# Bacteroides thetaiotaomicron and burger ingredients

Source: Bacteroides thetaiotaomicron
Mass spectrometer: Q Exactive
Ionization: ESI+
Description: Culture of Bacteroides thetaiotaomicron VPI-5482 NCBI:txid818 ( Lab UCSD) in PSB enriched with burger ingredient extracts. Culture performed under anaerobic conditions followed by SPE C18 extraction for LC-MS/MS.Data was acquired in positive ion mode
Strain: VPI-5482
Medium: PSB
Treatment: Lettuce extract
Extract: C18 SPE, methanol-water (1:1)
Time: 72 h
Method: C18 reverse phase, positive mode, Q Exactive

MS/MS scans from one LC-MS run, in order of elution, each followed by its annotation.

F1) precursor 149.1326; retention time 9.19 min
s [over 50%]: 149.1326 [C11H17+ precursor] | m [15 to 50%]: 81.0701 [C6H9+] 93.0700 [C7H9+] 107.0856 [C8H11+] 67.0546 [C5H7+] | w [up to 15%]: 121.1012 [C9H13+] 79.0545 [C6H7+] 69.0703 [C5H9+] 95.0855 [C7H11+] 83.0857 [C6H11+] 91.0543 [C7H7+] 55.0548 [C4H7+] 105.0700 147.1170
Assignment: Ion formula C11H17+; adduct and structure open.

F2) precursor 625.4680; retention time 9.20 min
s [over 50%]: 277.2166 [C18H29O2+] 295.2271 [C18H31O3+] | m [15 to 50%]: 195.1382 [C12H19O2+] 81.0701 [C6H9+] 93.0699 [C7H9+] 95.0856 [C7H11+] 149.1329 [C11H17+] 67.0547 [C5H7+] 109.1013 [C8H13+] 155.1070 [C9H15O2+] 213.1484 [C12H21O3+] 173.1174 [C9H17O3+] 133.1011 [C10H13+] 135.1170 [C10H15+] 151.1118 [C10H15O+] 71.0859 [C5H11+] 97.1015 [C7H13+] 121.1012 [C9H13+] 107.0857 [C8H11+] 125.0963 [C8H13O+] 161.1324 [C12H17+] 147.1168 [C11H15+]
Assignment: Ion formula C36H65O8+; adduct and structure open.

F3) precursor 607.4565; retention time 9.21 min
s [over 50%]: 277.2162 [C18H29O2+] | m [15 to 50%]: 151.1117 [C10H15O+] 295.2276 [C18H31O3+] 81.0701 [C6H9+] 95.0855 [C7H11+] 97.1016 [C7H13+] 71.0860 [C5H11+] 107.0861 [C8H11+] 67.0549 [C5H7+] 93.0704 [C7H9+] 125.0967 [C8H13O+] 189.1130 [C9H17O4+] 161.1334 [C12H17+] 135.1170 [C10H15+] 119.0863 [C9H11+] 105.0703 [C8H9+] | w [up to 15%]: 99.0809 [C6H11O+] 69.0705 [C5H9+] 121.1020 [C9H13+] 241.1962 [C18H25+] 109.1014 [C8H13+] 149.1332 [C11H17+]
Assignment: Ion formula C36H63O7+; adduct and structure open. Another ion of the same compound would help confirm this.

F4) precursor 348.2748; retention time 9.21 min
s [over 50%]: 83.0857 [C6H11+] 81.0701 [C6H9+] 55.0548 [C4H7+] | m [15 to 50%]: 279.2232 71.0859 [C5H11+] 67.0546 [C5H7+] 155.1071 [C9H15O2+] 269.1067 195.1380 149.1329 [C11H17+] 93.0700 [C7H9+] 197.1441 109.1013 [C8H13+] 196.1426 277.2171 [C18H29O2+] 99.0802 [C6H11O+] 173.1180 [C9H17O3+] 95.0855 [C7H11+] 229.0746 174.1206 107.0859 [C8H11+] 156.1101
Assignment: Ion formula C18H38NO5+; adduct and structure open.

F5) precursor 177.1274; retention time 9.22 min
s [over 50%]: 177.1275 [C12H17O+ precursor] | m [15 to 50%]: 159.1170 [C12H15+] 133.1012 [C10H13+] 93.0700 [C7H9+] 81.0701 [C6H9+] 149.1327 [C11H17+] 131.0856 [C10H11+] | w [up to 15%]: 117.0700 [C9H9+] 91.0543 [C7H7+] 79.0545 [C6H7+] 67.0546 [C5H7+] 107.0856 [C8H11+] 135.1168 [C10H15+] 121.1013 [C9H13+] 105.0700 [C8H9+] 135.0805 [C9H11O+] 95.0857 [C7H11+] 95.0492 [C6H7O+] 97.0649 [C6H9O+] 119.0855 [C9H11+] 81.0337 [C5H5O+] 83.0493 [C5H7O+]
Assignment: Ion formula C12H17O+; adduct and structure open.

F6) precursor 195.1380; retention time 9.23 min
s [over 50%]: 81.0701 [C6H9+] 93.0700 [C7H9+] 67.0546 [C5H7+] | m [15 to 50%]: 135.1168 [C10H15+] 133.1012 [C10H13+] 195.1380 [C12H19O2+ precursor] 149.1326 [C11H17+] 95.0856 [C7H11+] 107.0856 [C8H11+] 159.1170 [C12H15+] 91.0543 [C7H7+] 79.0545 [C6H7+] 177.1275 [C12H17O+] 117.0699 [C9H9+] 131.0856 [C10H11+] 83.0857 [C6H11+] 69.0702 [C5H9+] | w [up to 15%]: 121.1012 [C9H13+] 97.0649 [C6H9O+] 81.0337 [C5H5O+] 55.0548 [C4H7+] 105.0699 [C8H9+]
Assignment: Ion formula C12H19O2+; adduct and structure open.

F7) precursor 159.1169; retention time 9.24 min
s [over 50%]: 159.1171 [C12H15+ precursor] | m [15 to 50%]: 131.0856 [C10H11+] 117.0699 [C9H9+] | w [up to 15%]: 105.0699 [C8H9+] 117.9596 91.0543 [C7H7+] 79.0544 [C6H7+] 81.0700 [C6H9+] 76.9333 67.0547 [C5H7+] 135.9700 93.0699 [C7H9+] 144.0936 129.0698 157.1012 72.0814 118.0777
Assignment: Ion formula C12H15+; adduct and structure open.

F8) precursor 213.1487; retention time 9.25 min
s [over 50%]: 81.0701 [C6H9+] 93.0700 [C7H9+] 67.0547 [C5H7+] 149.1327 [C11H17+] | m [15 to 50%]: 107.0856 [C8H11+] 159.1171 [C12H15+] 135.1169 [C10H15+] 95.0857 [C7H11+] 83.0858 [C6H11+] 79.0545 [C6H7+] 133.1013 [C10H13+] 121.1013 [C9H13+] 69.0703 [C5H9+] 91.0544 [C7H7+] 195.1381 [C12H19O2+] | w [up to 15%]: 97.0650 [C6H9O+] 177.1277 [C12H17O+] 117.0700 [C9H9+] 131.0857 [C10H11+] 111.0806 [C7H11O+] 55.0548 [C4H7+] 83.0494 [C5H7O+]
Assignment: Ion formula C12H21O3+; adduct and structure open.

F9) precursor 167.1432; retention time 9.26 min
s [over 50%]: 167.1429 [C11H19O+ precursor] 149.1327 [C11H17+] | m [15 to 50%]: 83.0857 [C6H11+] 84.9599 69.0703 [C5H9+] 81.0701 [C6H9+] 93.0700 [C7H9+] 107.0856 [C8H11+] 67.0547 [C5H7+] 111.0806 [C7H11O+] | w [up to 15%]: 121.1014 [C9H13+] 97.0650 [C6H9O+] 79.0544 [C6H7+] 121.0844 71.0495 [C4H7O+] 55.0548 [C4H7+] 95.0856 [C7H11+] 102.9704 85.0650 [C5H9O+] 109.1013 [C8H13+] 123.1169 [C9H15+] 97.1013
Assignment: Ion formula C11H19O+; adduct and structure open.

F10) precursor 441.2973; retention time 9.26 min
s [over 50%]: 130.0500 [C5H8NO3+] 129.0659 [C5H9N2O2+] 147.0766 [C5H11N2O3+] 84.0447 [C4H6NO+] | m [15 to 50%]: 102.0551 [C4H8NO2+] 83.0607 [C4H7N2+] 277.2166 [C18H29O2+] 101.0712 [C4H9N2O+] | w [up to 15%]: 81.0702 [C6H9+] 95.0855 [C7H11+] 135.1169 [C10H15+] 93.0699 [C7H9+] 259.2061 [C18H27O+] 107.0857 [C8H11+] 67.0547 [C5H7+] 147.1171 [C11H15+] 149.1327 [C11H17+] 121.1013 [C9H13+] 109.1014 [C8H13+] 161.1326 [C12H17+] 131.0855 [C10H11+] 119.0857 [C9H11+]
Assignment: Ion C23H41N2O6+, likely [M+H]+ of C23H40N2O6; structure open. Class: Carboxylic acids and derivatives.

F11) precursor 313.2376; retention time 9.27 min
s [over 50%]: 277.2167 [C18H29O2+] 81.0702 [C6H9+] | m [15 to 50%]: 295.2271 [C18H31O3+] 95.0856 [C7H11+] 147.1170 [C11H15+] 121.1014 [C9H13+] 67.0547 [C5H7+] 93.0700 [C7H9+] 149.1325 [C11H17+] 83.0858 [C6H11+] 133.1014 [C10H13+] 109.1015 [C8H13+] 165.1278 [C11H17O+] 111.0806 [C7H11O+] 107.0856 [C8H11+] 135.1171 [C10H15+] 99.0807 [C6H11O+] 71.0859 [C5H11+] 79.0545 [C6H7+] 69.0703 [C5H9+] 97.0650 [C6H9O+] 119.0856 [C9H11+]
Assignment: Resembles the [M+H-H2O]+ spectrum of FA 18:2;O3 (m/z 311.2217); the precursor differs by +H2. Ion formula C18H33O4+. Most simply two more hydrogens (a reduced form), position undetermined. Treat the relationship as a lead only.

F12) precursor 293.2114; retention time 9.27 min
s [over 50%]: 275.2009 [C18H27O2+] | m [15 to 50%]: 81.0701 [C6H9+] 293.2114 [C18H29O3+ precursor] 133.1013 [C10H13+] 107.0856 [C8H11+] 119.0857 [C9H11+] 93.0700 [C7H9+] 105.0700 [C8H9+] 147.1170 [C11H15+] 95.0857 [C7H11+] 67.0546 [C5H7+] 125.0962 [C8H13O+] 97.1013 [C7H13+] 121.1013 [C9H13+] 131.0856 [C10H11+] 145.1013 [C11H13+] 79.0545 [C6H7+] 109.0650 [C7H9O+] 159.1170 [C12H15+] 91.0543 [C7H7+] 83.0857 [C6H11+] 257.1905 [C18H25O+]
Assignment: Ion formula C18H29O3+; adduct and structure open. Class: Fatty Acyls. May be an in-source fragment.
